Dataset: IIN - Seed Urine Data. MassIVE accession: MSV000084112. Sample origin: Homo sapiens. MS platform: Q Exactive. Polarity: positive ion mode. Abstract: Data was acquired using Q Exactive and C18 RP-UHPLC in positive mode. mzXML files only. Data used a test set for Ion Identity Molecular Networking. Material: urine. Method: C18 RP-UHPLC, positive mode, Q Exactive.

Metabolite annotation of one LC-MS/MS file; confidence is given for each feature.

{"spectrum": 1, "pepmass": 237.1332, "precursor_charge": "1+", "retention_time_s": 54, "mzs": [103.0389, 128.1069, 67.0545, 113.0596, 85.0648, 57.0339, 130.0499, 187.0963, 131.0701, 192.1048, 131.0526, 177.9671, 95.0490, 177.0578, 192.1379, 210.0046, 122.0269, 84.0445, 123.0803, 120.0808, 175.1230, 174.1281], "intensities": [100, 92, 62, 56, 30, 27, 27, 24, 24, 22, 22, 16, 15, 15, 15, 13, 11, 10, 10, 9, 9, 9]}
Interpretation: C10H21O6+; most likely C10H20O6 as [M+H]+. No structure assigned.
Assigned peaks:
  57.0339 C3H5O+
  67.0545 C5H7+
  85.0648 C5H9O+
  95.0490 C6H7O+
  103.0389 C4H7O3+
  113.0596 C6H9O2+
  123.0803 C8H11O+
  131.0701 C6H11O3+
  187.0963 C9H15O4+ loss of CH6O2

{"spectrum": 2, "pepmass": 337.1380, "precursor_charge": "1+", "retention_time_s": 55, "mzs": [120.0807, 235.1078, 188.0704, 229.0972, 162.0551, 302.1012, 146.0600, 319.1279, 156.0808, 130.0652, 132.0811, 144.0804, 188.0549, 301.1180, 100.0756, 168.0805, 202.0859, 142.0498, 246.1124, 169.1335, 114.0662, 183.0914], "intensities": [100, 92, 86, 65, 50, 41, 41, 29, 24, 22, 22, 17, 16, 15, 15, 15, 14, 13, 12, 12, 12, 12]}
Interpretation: C16H21N2O6+; most likely C16H20N2O6 as [M+H]+. No structure assigned.
Assigned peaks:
  100.0756 C5H10NO+
  120.0807 C8H10N+
  130.0652 C9H8N+
  132.0811 C9H10N+
  142.0498 C6H8NO3+
  144.0804 C10H10N+
  146.0600 C9H8NO+
  156.0808 C11H10N+
  162.0551 C9H8NO2+
  168.0805 C12H10N+
  169.1335 C9H17N2O+
  183.0914 C12H11N2+
  188.0549 C7H10NO5+
  188.0704 C11H10NO2+
  202.0859 C12H12NO2+
  229.0972 C13H13N2O2+
  235.1078 C12H15N2O3+
  246.1124 C14H16NO3+ loss of C2H5NO3
  301.1180 C16H17N2O4+ loss of 2 H2O
  302.1012 C16H16NO5+ loss of H2O + NH3
  319.1279 C16H19N2O5+ loss of H2O

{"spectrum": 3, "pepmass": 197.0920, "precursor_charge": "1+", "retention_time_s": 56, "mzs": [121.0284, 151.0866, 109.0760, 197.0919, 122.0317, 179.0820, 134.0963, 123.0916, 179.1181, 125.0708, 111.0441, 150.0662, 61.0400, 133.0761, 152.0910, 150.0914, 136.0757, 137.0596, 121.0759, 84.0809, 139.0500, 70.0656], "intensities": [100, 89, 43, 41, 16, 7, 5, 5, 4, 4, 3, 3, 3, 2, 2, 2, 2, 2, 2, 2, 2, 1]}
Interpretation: The ion is C9H13N2O3+.
Assigned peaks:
  109.0760 C6H9N2+ loss of C3H4O3
  121.0284 C7H5O2+ loss of C2H8N2O
  123.0916 C7H11N2+ loss of C2H2O3
  151.0866 C8H11N2O+ loss of CH2O2
  179.0820 C9H11N2O2+ loss of H2O
  197.0919 C9H13N2O3+ (precursor)

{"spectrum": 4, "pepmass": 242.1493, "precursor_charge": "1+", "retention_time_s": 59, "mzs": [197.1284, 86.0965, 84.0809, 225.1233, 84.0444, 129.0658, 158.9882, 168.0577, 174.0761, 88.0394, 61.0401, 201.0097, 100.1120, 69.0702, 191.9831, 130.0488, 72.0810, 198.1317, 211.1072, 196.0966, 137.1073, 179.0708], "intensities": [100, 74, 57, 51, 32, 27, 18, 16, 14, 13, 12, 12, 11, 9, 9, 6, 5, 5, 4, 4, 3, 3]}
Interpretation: C11H20N3O3+; most likely C11H19N3O3 as [M+H]+. No structure assigned.
Assigned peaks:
  69.0702 C5H9+
  72.0810 C4H10N+
  84.0444 C4H6NO+
  84.0809 C5H10N+
  86.0965 C5H12N+
  88.0394 C3H6NO2+
  100.1120 C6H14N+
  129.0658 C5H9N2O2+
  130.0488 C5H8NO3+
  197.1284 C10H17N2O2+ loss of CH3NO
  211.1072 C10H15N2O3+ loss of CH5N
  225.1233 C11H17N2O3+ loss of NH3
Chance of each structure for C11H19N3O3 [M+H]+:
  CC(C)CC1NC(=O)C(CCC(N)=O)NC1=O (0.18)
  other (0.82)

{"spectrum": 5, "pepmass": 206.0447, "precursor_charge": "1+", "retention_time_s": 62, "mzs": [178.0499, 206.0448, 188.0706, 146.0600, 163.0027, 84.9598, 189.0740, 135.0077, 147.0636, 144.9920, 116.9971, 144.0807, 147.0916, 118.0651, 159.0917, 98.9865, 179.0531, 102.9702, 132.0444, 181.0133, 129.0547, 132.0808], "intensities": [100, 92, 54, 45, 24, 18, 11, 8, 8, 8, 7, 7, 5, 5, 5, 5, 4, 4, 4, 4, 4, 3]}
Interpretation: C10H8NO4+; most likely C10H7NO4 as [M+H]+. No structure assigned.
Assigned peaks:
  118.0651 C8H8N+ loss of C2O4
  178.0499 C9H8NO3+ loss of CO
  206.0448 C10H8NO4+ (precursor)
Chance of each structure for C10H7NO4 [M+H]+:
  xanthurenic acid, O=C(O)c1cc(O)c2cccc(O)c2n1 (0.22)
  6-hydroxykynurenic acid, O=C(O)c1cc(=O)c2cc(O)ccc2[nH]1 (0.04)
  other (0.74)

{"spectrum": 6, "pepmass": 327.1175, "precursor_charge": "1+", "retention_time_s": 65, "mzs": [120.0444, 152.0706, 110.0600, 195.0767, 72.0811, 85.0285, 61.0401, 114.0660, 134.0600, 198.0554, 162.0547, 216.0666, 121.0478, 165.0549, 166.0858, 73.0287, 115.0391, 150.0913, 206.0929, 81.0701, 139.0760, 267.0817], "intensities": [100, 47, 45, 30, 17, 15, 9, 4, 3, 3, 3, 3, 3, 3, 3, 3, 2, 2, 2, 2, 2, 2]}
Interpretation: C14H19N2O7+; most likely C14H18N2O7 as [M+H]+. No structure assigned.
Assigned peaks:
  72.0811 C4H10N+
  85.0285 C4H5O2+
  110.0600 C6H8NO+
  120.0444 C7H6NO+
  152.0706 C8H10NO2+
  195.0767 C9H11N2O3+

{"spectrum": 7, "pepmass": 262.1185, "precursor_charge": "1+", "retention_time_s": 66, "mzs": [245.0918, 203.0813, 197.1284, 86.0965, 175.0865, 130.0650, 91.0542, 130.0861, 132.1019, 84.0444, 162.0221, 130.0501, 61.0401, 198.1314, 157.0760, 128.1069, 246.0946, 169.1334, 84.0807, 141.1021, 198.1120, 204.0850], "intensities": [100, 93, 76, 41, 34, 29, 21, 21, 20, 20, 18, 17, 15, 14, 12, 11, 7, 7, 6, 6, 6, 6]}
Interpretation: The ion is C13H16N3O3+.
Assigned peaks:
  84.0444 C4H6NO+
  84.0807 C5H10N+
  86.0965 C5H12N+
  91.0542 C7H7+
  130.0501 C5H8NO3+
  130.0650 C9H8N+
  130.0861 C6H12NO2+
  141.1021 C7H13N2O+
  157.0760 C10H9N2+
  175.0865 C10H11N2O+ loss of C3H5NO2
  203.0813 C11H11N2O2+ loss of C2H5NO
  245.0918 C13H13N2O3+ loss of NH3

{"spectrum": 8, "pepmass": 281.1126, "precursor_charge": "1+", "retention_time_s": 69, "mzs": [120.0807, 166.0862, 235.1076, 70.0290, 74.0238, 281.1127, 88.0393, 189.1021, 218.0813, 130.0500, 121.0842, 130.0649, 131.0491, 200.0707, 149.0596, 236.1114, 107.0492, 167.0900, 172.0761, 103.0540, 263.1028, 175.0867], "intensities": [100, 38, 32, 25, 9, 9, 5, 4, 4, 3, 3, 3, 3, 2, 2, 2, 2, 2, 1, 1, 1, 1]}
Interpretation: The ion is C13H17N2O5+.
Assigned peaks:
  70.0290 C3H4NO+
  74.0238 C2H4NO2+
  88.0393 C3H6NO2+
  120.0807 C8H10N+
  166.0862 C9H12NO2+
  235.1076 C12H15N2O3+ loss of CH2O2
  281.1127 C13H17N2O5+ (precursor)

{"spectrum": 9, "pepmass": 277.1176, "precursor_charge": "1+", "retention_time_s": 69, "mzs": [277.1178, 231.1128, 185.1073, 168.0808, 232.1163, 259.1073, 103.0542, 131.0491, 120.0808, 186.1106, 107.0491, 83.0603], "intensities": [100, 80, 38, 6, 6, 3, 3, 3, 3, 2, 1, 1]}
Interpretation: C14H17N2O4+; most likely C14H16N2O4 as [M+H]+. No structure assigned. Likely class: Carboxylic acids and derivatives.
Assigned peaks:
  168.0808 C12H10N+
  185.1073 C12H13N2+ loss of C2H4O4
  231.1128 C13H15N2O2+ loss of CH2O2
  259.1073 C14H15N2O3+ loss of H2O
  277.1178 C14H17N2O4+ (precursor)
Chance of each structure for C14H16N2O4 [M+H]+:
  N#CCCC(NC(Cc1ccccc1)C(=O)O)C(=O)O (in silico) (0.16)
  other (0.84)

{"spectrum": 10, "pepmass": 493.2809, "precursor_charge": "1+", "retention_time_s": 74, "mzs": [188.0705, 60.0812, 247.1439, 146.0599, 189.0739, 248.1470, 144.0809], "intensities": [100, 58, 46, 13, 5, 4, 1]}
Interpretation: The ion is C28H37N4O4+.
Assigned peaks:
  60.0812 C3H10N+
  146.0599 C9H8NO+
  188.0705 C11H10NO2+
  247.1439 C14H19N2O2+
Chance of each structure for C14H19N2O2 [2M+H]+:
  Hypaphorine, C[N+](C)(C)C(Cc1c[nH]c2ccccc12)C(=O)O (0.30)
  other (0.70)

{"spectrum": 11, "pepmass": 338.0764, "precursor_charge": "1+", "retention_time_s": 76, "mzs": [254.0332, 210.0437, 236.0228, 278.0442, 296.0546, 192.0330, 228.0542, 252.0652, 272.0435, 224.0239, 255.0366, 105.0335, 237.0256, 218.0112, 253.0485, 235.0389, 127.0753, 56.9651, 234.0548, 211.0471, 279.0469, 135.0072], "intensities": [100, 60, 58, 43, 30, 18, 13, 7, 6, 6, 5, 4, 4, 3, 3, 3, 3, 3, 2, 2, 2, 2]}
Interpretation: Unassigned.

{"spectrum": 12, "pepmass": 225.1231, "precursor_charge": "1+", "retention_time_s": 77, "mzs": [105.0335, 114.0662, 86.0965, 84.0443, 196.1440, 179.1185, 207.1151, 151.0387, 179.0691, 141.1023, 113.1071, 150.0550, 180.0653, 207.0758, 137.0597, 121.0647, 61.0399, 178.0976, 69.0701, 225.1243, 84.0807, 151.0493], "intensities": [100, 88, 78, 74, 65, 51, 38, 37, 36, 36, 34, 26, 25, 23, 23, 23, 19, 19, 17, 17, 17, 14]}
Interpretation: The ion is C11H17N2O3+.
Assigned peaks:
  69.0701 C5H9+
  84.0443 C4H6NO+
  84.0807 C5H10N+
  86.0965 C5H12N+
  105.0335 C7H5O+
  113.1071 C6H13N2+
  121.0647 C8H9O+
  137.0597 C8H9O2+ loss of C3H8N2O
  141.1023 C7H13N2O+ loss of C4H4O2
  150.0550 C8H8NO2+ loss of C3H9NO
  151.0387 C8H7O3+ loss of C3H10N2
  151.0493 C7H7N2O2+ loss of C4H10O
  179.1185 C10H15N2O+ loss of CH2O2
  180.0653 C9H10NO3+ loss of C2H7N
  225.1243 C11H17N2O3+ (precursor)
